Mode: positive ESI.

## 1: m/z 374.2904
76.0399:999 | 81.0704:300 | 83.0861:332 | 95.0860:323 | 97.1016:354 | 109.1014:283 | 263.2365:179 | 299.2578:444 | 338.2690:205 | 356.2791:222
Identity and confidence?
Main product ions: 97.1016 C7H13+, 76.0399 C2H6NO2+. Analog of 3-hydroxyhexadecanoyl glycine (CCCCCCCCCCCCCC(O)CC(=O)NCC(=O)O); mass difference +44.0262, +C2H4O. That gives C20H39NO5 ([M+H]+). The formula is firmer than the structure. Eluted at 4.6 min.

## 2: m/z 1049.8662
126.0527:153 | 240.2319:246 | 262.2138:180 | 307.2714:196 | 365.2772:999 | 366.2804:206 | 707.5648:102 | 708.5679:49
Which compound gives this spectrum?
No annotation. Eluted at 4.3 min.

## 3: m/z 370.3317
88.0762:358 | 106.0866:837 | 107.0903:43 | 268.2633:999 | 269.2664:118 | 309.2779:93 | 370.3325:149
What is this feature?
Peaks explained: 268.2633 C17H34NO+, 106.0866 C4H12NO2+. Lipid FA 18:1 amide of diethanolamine (C22H43NO3, [M+H]+); chains and positions are not fixed. Eluted at 5.7 min.

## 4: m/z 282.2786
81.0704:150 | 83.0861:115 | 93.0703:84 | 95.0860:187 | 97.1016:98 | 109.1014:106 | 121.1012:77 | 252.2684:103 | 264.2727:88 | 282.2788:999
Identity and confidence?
Assigned ions: 95.0860 C7H11+, 81.0704 C6H9+. The ion is C18H36NO+. Eluted at 5.1 min.

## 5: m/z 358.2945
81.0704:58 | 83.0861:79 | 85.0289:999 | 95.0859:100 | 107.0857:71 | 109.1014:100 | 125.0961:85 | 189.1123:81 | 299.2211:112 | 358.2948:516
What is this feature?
Fragments: 299.2211 C17H31O4+, 85.0289 C4H5O2+. acylcarnitine; CAR 13:0; C20H39NO4; [M+H]+. Eluted at 5.0 min.

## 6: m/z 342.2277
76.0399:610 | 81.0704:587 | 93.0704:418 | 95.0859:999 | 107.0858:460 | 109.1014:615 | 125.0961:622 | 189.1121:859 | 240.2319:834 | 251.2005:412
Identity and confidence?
Main product ions: 189.1121 C9H17O4+, 95.0859 C7H11+. Best ion formula, uncertain: C18H32NO5+. Eluted at 4.2 min.

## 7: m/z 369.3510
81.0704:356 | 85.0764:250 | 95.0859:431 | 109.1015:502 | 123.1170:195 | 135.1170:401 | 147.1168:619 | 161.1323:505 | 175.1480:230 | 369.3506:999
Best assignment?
Fragments: 161.1323 C12H17+, 147.1168 C11H15+. The ion is C27H45+. Likely class: Steroids and steroid derivatives. Eluted at 7.4 min.

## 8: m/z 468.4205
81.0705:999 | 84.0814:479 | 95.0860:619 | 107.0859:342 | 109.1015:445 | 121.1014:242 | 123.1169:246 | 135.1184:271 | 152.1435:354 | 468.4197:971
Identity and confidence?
Main product ions: 95.0860 C7H11+, 84.0814 C5H10N+, 81.0705 C6H9+. Ion C32H54NO+, likely [M+H]+ of C32H53NO; structure open. Likely class: Prenol lipids. Eluted at 6.8 min.

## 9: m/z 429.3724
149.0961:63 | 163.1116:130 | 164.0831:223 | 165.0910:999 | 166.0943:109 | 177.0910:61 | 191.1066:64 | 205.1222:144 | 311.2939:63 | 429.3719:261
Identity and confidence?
The ion is C29H49O2+. Likely class: Prenol lipids. Eluted at 7.2 min.
Possible structures for C29H48O2 [M+H]+ (probability): 0.26 Cc1c(C)c2c(c(C)c1O)CCC(C)(C=CCC(C)CCCC(C)CCCC(C)C)O2; 0.74 other

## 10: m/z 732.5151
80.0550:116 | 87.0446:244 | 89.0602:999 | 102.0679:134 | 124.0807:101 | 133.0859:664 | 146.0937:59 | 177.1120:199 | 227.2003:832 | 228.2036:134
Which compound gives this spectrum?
Fragments: 227.2003 C14H27O2+, 177.1120 C8H17O4+, 133.0859 C6H13O3+, 89.0602 C4H9O2+, 87.0446 C4H7O2+. Ion C35H74NO14+, likely [M+NH4]+ of C35H70O14; structure open. Eluted at 5.2 min.
Possible structures for C35H70O14 [M+NH4]+ (probability): 0.06 CCCCCCCCCCCC(=O)OCCOCCOCCOCCOCCOCCOCCOCCOCCOCCOCC(O)CO (in silico); 0.05 CCCCCCCCCCCC(=O)OCCOCCOCCOCCOCCOCCOCC(O)COCCOCCOCCOCCO (in silico); 0.04 CCCCCCCCCCCC(=O)OCCOCC(O)COCCOCCOCCOCCOCCOCCOCCOCCOCCO (in silico); 0.85 other

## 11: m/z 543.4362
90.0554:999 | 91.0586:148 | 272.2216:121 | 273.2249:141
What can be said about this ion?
Fragments: 272.2216 C15H30NO3+, 90.0554 C3H8NO2+. The ion is C30H59N2O6+. Likely class: Carboxylic acids and derivatives. Eluted at 5.2 min.
Possible structures for C15H29NO3 [2M+H]+ (probability): 0.30 N-Dodecanoyl-N-methylglycine, CCCCCCCCCCCC(=O)N(C)CC(=O)O; 0.07 2-(dodecanoylamino)propanoic acid, CCCCCCCCCCCC(=O)NC(C)C(=O)O; 0.63 other

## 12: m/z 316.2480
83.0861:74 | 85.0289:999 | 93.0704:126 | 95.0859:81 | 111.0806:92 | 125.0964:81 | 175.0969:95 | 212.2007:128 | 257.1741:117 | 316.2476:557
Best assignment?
Peaks explained: 212.2007 C13H26NO+, 85.0289 C4H5O2+. [M+H]+ of CAR 10:0, C17H33NO4 (rule-based lipid annotation). Eluted at 4.2 min.

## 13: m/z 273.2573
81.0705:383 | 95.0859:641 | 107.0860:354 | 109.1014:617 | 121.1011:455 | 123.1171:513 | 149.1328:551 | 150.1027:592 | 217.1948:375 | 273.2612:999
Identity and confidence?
Peaks explained: 109.1014 C8H13+, 95.0859 C7H11+. The ion is C20H33+. Eluted at 6.9 min.

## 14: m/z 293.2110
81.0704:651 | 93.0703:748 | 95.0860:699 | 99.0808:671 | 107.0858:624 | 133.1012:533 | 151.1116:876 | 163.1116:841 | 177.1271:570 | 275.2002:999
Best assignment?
No confident match or formula. Eluted at 4.7 min.

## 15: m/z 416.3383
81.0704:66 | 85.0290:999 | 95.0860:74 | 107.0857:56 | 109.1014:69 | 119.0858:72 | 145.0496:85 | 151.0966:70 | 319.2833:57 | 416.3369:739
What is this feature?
Peaks explained: 145.0496 C6H9O4+, 95.0860 C7H11+, 85.0290 C4H5O2+. Lipid: CAR 16:0;O (C23H45NO5, [M+H]+). Eluted at 5.1 min.

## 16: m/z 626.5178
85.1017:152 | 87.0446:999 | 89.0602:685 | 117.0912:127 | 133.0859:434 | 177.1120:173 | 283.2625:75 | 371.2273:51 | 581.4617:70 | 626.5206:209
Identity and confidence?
Assigned ions: 87.0446 C4H7O2+, 85.1017 C6H13+. Ion C33H72NO9+, likely [M+NH4]+ of C33H68O9; structure open. Likely class: Organooxygen compounds. Eluted at 5.9 min.
Possible structures for C33H68O9 [M+NH4]+ (probability): 0.44 CCCCCCCCCCCCCCCCCOCCOCCOCCOCCOCCOCCOCCOCCO; 0.03 CCCCCCCCCCCCCCCOCCOCCOCCOCCOCCOCCOCCOCCOCC; 0.53 other

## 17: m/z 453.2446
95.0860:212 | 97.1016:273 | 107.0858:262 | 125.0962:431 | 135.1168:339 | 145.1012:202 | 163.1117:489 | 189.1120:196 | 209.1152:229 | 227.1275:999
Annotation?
The ion is C22H38NaO8+. Another ion of the same compound would help confirm this. Eluted at 4.4 min.

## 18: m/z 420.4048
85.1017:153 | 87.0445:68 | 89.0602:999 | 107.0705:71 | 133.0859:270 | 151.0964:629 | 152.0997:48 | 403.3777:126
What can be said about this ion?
Fragment formulas: 403.3777 C24H51O4+, 151.0964 C6H15O4+, 107.0705 C4H11O3+, 85.1017 C6H13+. Ion C24H54NO4+, likely [M+NH4]+ of C24H50O4; structure open. Eluted at 6.3 min.
Possible structures for C24H50O4 [M+NH4]+ (probability): 0.46 2-[2-(2-octadecoxyethoxy)ethoxy]ethanol, CCCCCCCCCCCCCCCCCCOCCOCCOCCO; 0.06 CC(C)CCCCCCCCCCCCCCCOCCOCCOCCO (in silico); 0.48 other

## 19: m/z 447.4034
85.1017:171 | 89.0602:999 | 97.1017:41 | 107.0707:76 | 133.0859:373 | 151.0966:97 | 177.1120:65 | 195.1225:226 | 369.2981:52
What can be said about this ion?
Fragment formulas: 195.1225 C8H19O5+, 151.0966 C6H15O4+, 107.0707 C4H11O3+, 97.1017 C7H13+, 85.1017 C6H13+. Ion C26H55O5+, likely [M+H]+ of C26H54O5; structure open. Eluted at 6.4 min.
Possible structures for C26H54O5 [M+H]+ (probability): 0.49 2-[2-[2-(2-octadecoxyethoxy)ethoxy]ethoxy]ethanol, CCCCCCCCCCCCCCCCCCOCCOCCOCCOCCO; 0.51 other

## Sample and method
Listed for the study as a whole: Homo sapiens, environmental samples
Acquired on: Orbitrap (Q-Exactive)
Study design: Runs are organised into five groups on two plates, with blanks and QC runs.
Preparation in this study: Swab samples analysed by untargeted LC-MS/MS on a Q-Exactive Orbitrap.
Material: swab
